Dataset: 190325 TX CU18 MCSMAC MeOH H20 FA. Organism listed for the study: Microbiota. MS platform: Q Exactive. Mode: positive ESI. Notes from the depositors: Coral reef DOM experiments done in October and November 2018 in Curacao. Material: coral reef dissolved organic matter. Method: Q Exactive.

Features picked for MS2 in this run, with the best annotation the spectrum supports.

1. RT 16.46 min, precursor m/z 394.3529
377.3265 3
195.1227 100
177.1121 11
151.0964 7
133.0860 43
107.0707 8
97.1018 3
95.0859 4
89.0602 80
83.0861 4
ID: C21H48NO5+; most likely C21H44O5 as [M+NH4]+. No structure assigned. Likely class: Organooxygen compounds. Confidence 0.96.
Chance of each structure for C21H44O5 [M+NH4]+: 2-[2-[2-(2-tridecoxyethoxy)ethoxy]ethoxy]ethanol, CCCCCCCCCCCCCOCCOCCOCCOCCO (0.13) | 2-[2-[2-(2-tridecan-7-yloxyethoxy)ethoxy]ethoxy]ethanol, CCCCCCC(CCCCCC)OCCOCCOCCOCCO (0.06) | CCCCCCCCCCCC(C)OCCOCCOCCOCCO (in silico) (0.04) | not listed (0.77)
Assigned peaks: m/z 95.0859 C7H11+ | m/z 107.0707 C4H11O3+ | m/z 151.0964 C6H15O4+ | m/z 195.1227 C8H19O5+ loss of C13H29N

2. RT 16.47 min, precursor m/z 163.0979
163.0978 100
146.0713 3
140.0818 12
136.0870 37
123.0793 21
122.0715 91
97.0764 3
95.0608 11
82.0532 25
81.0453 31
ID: The ion is C8H11N4+. Confidence 1.00.
Assigned peaks: m/z 81.0453 C4H5N2+ loss of C4H6N2 | m/z 95.0608 C5H7N2+ loss of C3H4N2 | m/z 122.0715 C6H8N3+ loss of C2H3N | m/z 123.0793 C6H9N3+• | m/z 136.0870 C7H10N3+ loss of HCN | m/z 163.0978 C8H11N4+ precursor

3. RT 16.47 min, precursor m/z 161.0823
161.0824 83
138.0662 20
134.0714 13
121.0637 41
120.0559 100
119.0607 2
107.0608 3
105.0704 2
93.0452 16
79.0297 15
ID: The ion is C8H9N4+. Confidence 1.00.
Assigned peaks: m/z 79.0297 C4H3N2+ loss of C4H6N2 | m/z 93.0452 C5H5N2+ loss of C3H4N2 | m/z 120.0559 C6H6N3+ loss of C2H3N | m/z 121.0637 C6H7N3+• | m/z 134.0714 C7H8N3+ loss of HCN | m/z 161.0824 C8H9N4+ precursor

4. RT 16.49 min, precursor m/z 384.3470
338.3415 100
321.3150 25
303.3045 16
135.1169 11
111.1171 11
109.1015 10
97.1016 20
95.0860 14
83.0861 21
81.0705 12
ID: C23H46NO3+; most likely C23H45NO3 as [M+H]+. No structure assigned. Confidence 0.98.
Chance of each structure for C23H45NO3 [M+H]+: 23-amino-23-oxotricosanoic acid, NC(=O)CCCCCCCCCCCCCCCCCCCCCC(=O)O (0.14) | not listed (0.86)
Assigned peaks: m/z 81.0705 C6H9+ | m/z 83.0861 C6H11+ | m/z 95.0860 C7H11+ | m/z 97.1016 C7H13+ | m/z 109.1015 C8H13+ | m/z 111.1171 C8H15+ | m/z 135.1169 C10H15+ | m/z 303.3045 C22H39+ loss of CH7NO3 | m/z 321.3150 C22H41O+ loss of CH5NO2 | m/z 338.3415 C22H44NO+ loss of CH2O2

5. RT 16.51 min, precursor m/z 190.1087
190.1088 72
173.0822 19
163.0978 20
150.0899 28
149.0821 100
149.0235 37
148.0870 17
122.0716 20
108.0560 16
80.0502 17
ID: The ion is C9H12N5+. Confidence 0.99.
Assigned peaks: m/z 80.0502 C5H6N+ loss of C4H6N4 | m/z 108.0560 C5H6N3+ loss of C4H6N2 | m/z 122.0716 C6H8N3+ loss of C3H4N2 | m/z 148.0870 C8H10N3+ loss of CH2N2 | m/z 149.0821 C7H9N4+ loss of C2H3N | m/z 150.0899 C7H10N4+• | m/z 163.0978 C8H11N4+ loss of HCN | m/z 173.0822 C9H9N4+ loss of NH3 | m/z 190.1088 C9H12N5+ precursor

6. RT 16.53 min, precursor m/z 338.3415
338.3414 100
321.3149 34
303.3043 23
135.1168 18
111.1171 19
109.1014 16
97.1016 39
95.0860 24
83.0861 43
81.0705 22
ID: The ion is C22H44NO+. Likely class: Fatty Acyls. Confidence 1.00.
Assigned peaks: m/z 81.0705 C6H9+ | m/z 83.0861 C6H11+ | m/z 95.0860 C7H11+ | m/z 97.1016 C7H13+ | m/z 109.1014 C8H13+ | m/z 111.1171 C8H15+ | m/z 135.1168 C10H15+ | m/z 338.3414 C22H44NO+ precursor

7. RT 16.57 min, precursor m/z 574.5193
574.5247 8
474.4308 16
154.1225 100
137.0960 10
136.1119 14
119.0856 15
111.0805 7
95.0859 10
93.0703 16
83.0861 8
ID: Best ion formula, uncertain: C37H68NO3+. Confidence 0.72.
Assigned peaks: m/z 83.0861 C6H11+ | m/z 93.0703 C7H9+ | m/z 95.0859 C7H11+ | m/z 111.0805 C7H11O+ | m/z 119.0856 C9H11+ | m/z 136.1119 C9H14N+ | m/z 137.0960 C9H13O+ | m/z 154.1225 C9H16NO+ | m/z 474.4308 C31H56NO2+ loss of C6H12O | m/z 574.5247 C37H68NO3+ precursor

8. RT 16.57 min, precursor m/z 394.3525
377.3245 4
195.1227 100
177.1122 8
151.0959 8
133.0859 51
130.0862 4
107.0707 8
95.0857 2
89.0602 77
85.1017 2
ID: C21H48NO5+; most likely C21H44O5 as [M+NH4]+. No structure assigned. Likely class: Organooxygen compounds. Confidence 0.98.
Chance of each structure for C21H44O5 [M+NH4]+: 2-[2-[2-(2-tridecoxyethoxy)ethoxy]ethoxy]ethanol, CCCCCCCCCCCCCOCCOCCOCCOCCO (0.13) | 2-[2-[2-(2-tridecan-7-yloxyethoxy)ethoxy]ethoxy]ethanol, CCCCCCC(CCCCCC)OCCOCCOCCOCCO (0.06) | CCCCCCCCCCCC(C)OCCOCCOCCOCCO (in silico) (0.04) | not listed (0.77)
Assigned peaks: m/z 107.0707 C4H11O3+ | m/z 151.0959 C6H15O4+ | m/z 195.1227 C8H19O5+ loss of C13H29N
